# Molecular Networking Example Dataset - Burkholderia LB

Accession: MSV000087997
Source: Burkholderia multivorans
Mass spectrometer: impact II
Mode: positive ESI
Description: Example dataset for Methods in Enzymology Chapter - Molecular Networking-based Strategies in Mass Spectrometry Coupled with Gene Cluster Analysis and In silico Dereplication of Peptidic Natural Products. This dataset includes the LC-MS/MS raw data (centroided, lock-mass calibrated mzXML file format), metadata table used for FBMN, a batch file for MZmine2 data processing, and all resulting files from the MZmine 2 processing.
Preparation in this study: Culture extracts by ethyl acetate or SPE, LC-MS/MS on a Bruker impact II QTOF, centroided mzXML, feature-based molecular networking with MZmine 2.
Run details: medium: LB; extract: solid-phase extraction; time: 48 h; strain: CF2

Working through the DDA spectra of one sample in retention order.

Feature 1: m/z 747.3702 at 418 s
# Low (below 5%)
211.144; 231.113; 372.193; 469.246
# Mid (5-25%)
86.096 [C5H12N+]; 116.070 [C5H10NO2+]; 136.075 [C8H10NO+]; 234.131; 279.134; 604.313; 747.371 [precursor]
# High (25-60%)
70.065 [C4H8N+]; 261.123 [C14H17N2O3+]; 376.187; 632.308 [C34H42N5O7+]
# Top (above 60% of base peak)
233.128 [C13H17N2O2+]
Call: C39H51N6O9+; most likely C39H50N6O9 as [M+H]+. No structure assigned. Class: Polypeptides.
Possible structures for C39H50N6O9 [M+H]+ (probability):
CC(C)CC(NC(=O)C(Cc1ccccc1)NC(=O)C1CCC(=O)N1)C(=O)N1CCCC1C(=O)NC(Cc1ccc(O)cc1)C(=O)N1CCCC1C(=O)O (in silico) 0.16
something else 0.84

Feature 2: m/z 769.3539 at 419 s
# Low (below 5%)
70.065 [C4H8N+]; 120.081 [C8H10N+]; 183.150; 199.144; 217.133 [C13H17N2O+]; 230.115; 245.117; 279.171; 376.224; 509.238; 626.296
# Mid (5-25%)
473.277; 672.302
# Top (above 60% of base peak)
769.353 [precursor]
Call: C39H50N6NaO9+; most likely C39H50N6O9 as [M+Na]+. No structure assigned. Class: Polypeptides. This ion alone may not settle the call.

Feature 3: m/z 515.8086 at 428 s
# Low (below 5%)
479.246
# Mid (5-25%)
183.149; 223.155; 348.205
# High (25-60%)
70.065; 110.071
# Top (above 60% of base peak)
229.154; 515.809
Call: Unknown.

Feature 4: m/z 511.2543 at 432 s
# Low (below 5%)
110.071
# Mid (5-25%)
70.065 [C4H8N+]; 130.065 [C9H8N+]; 229.155 [C11H21N2O3+]; 380.161
# High (25-60%)
283.108 [C16H15N2O3+]
# Top (above 60% of base peak)
227.118 [C14H15N2O+]; 255.113 [C15H15N2O2+]
Call: C27H35N4O6+; most likely C27H34N4O6 as [M+H]+. No structure assigned.

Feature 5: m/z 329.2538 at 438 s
# Low (below 5%)
72.081 [C4H10N+]; 85.101 [C6H13+]; 95.086 [C7H11+]; 115.087 [C5H11N2O+]; 187.017; 255.022; 284.048; 312.230 [C16H30N3O3+ (NH3 lost)]
# Mid (5-25%)
70.065 [C4H8N+]; 112.087 [C5H10N3+]; 116.071 [C5H10NO2+]; 130.098 [C5H12N3O+]; 141.012; 158.092 [C6H12N3O2+]; 175.119 [C6H15N4O2+]; 270.207 [C15H28NO3+ (CH5N3 lost)]
# High (25-60%)
144.044 [C9H6NO+]
# Top (above 60% of base peak)
329.255 [precursor]
Call: C16H33N4O3+; most likely C16H32N4O3 as [M+H]+. No structure assigned.
Possible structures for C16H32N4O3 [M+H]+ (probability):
C10:0 N-Acyl Arginine, CCCCCCCCCC(=O)NC(CCCNC(=N)N)C(=O)O (in silico) 0.13
something else 0.87

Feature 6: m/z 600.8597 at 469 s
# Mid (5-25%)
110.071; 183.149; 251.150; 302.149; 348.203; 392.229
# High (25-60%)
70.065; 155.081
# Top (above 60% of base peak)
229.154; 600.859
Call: No confident match or formula.

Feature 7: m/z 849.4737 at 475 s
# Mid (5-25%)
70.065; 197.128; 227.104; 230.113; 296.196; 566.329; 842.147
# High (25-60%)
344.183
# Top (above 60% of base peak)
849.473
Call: Unassigned.

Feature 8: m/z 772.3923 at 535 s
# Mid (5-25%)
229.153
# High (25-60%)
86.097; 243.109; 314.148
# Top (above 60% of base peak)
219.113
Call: No confident match or formula.

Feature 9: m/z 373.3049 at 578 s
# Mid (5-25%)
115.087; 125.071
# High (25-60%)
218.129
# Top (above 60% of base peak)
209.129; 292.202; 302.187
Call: No confident match or formula.

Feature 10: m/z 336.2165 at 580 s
# Low (below 5%)
336.217 [precursor]
# Mid (5-25%)
91.054 [C7H7+ benzyl/tropylium]; 123.044 [C7H7O2+]; 147.044 [C9H7O2+]
# High (25-60%)
165.055 [C9H9O3+]
# Top (above 60% of base peak)
136.076 [C8H10NO+ tyrosine immonium]; 182.081 [C9H12NO3+]
Call: Putatively C10:0 N-Acyl Tyrosine (C19H29NO4, [M+H]+): CCCCCCCCCC(=O)NC(Cc1ccc(O)cc1)C(=O)O. Class: Carboxylic acids and derivatives.

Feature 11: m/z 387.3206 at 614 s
# Low (below 5%)
83.086 [C6H11+]; 97.076; 113.071 [C5H9N2O+]; 141.066
# Mid (5-25%)
133.098 [C5H13N2O2+]; 351.302 [C21H39N2O2+ (2 H2O lost)]
# High (25-60%)
70.065 [C4H8N+]; 369.312 [C21H41N2O3+ (H2O lost)]
# Top (above 60% of base peak)
115.087 [C5H11N2O+]; 387.323 [precursor]
Call: Tentative: 3-hydroxyhexadecanoyl ornithine (C21H42N2O4, [M+H]+), OC(CCCCCCCCCCCCC)CC(=O)NC(CCCN)C(=O)O, or a close isomer. Branching and double-bond position are not determined by this spectrum.

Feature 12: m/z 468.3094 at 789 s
# Low (below 5%)
93.069 [C7H9+]; 95.085; 109.064; 121.100; 274.179 [C17H24NO2+]
# Mid (5-25%)
81.069 [C6H9+]; 85.064 [C5H9O+]; 106.064 [C7H8N+]; 107.085 [C8H11+]; 127.075 [C7H11O2+]; 134.059 [C8H8NO+]; 135.116 [C10H15+]; 151.057; 190.085 [C11H12NO2+]; 432.287 [C29H38NO2+ (2 H2O lost)]; 468.309 [precursor]
# High (25-60%)
450.298 [C29H40NO3+ (H2O lost)]
# Top (above 60% of base peak)
150.054 [C8H8NO2+]
Call: C29H42NO4+; most likely C29H41NO4 as [M+H]+. No structure assigned. Class: Prenol lipids.
Possible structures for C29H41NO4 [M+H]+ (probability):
Xanthomonic acid, CC(=CCCC(C)=CCc1cc(C(=O)O)ccc1N)CCC=C(C)CCC=C(C)CCC(=O)O 0.48
something else 0.52

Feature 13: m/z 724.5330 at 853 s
# Mid (5-25%)
95.084 [C7H11+]; 126.054 [C6H8NO2+]; 144.066 [C6H10NO3+]; 162.075 [C6H12NO4+]; 706.524 [C41H72NO8+ (H2O lost)]
# High (25-60%)
180.085 [C6H14NO5+]; 222.096 [C8H16NO6+]
# Top (above 60% of base peak)
724.533 [precursor]
Call: C41H74NO9+; most likely C41H73NO9 as [M+H]+. No structure assigned. Class: Prenol lipids.
Possible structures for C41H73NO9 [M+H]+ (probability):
Bacteriohopanepentol ether, CC(CC(O)C(O)C(O)C(O)COC1C(N)C(O)C(O)C1(O)CO)C1CCC2(C)C1CCC1(C)C2CCC2C3(C)CCCC(C)(C)C3CCC21C 0.24
something else 0.76

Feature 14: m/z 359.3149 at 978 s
# Low (below 5%)
67.054 [C5H7+]; 125.132 [C9H17+]; 151.148 [C11H19+]
# Mid (5-25%)
71.085 [C5H11+]; 81.070 [C6H9+]; 85.101 [C6H13+]; 97.101 [C7H13+]; 109.101 [C8H13+]; 111.117 [C8H15+]; 123.116 [C9H15+]; 137.132 [C10H17+]; 249.257 [C18H33+]
# High (25-60%)
95.085 [C7H11+]
# Top (above 60% of base peak)
267.267 [C18H35O+ (C3H8O3 lost)]; 341.304 [C21H41O3+ (H2O lost)]
Call: [M+H]+ of C21H42O4. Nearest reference: MG 18:0; the fit is partial. Compound class: monoacylglycerol.
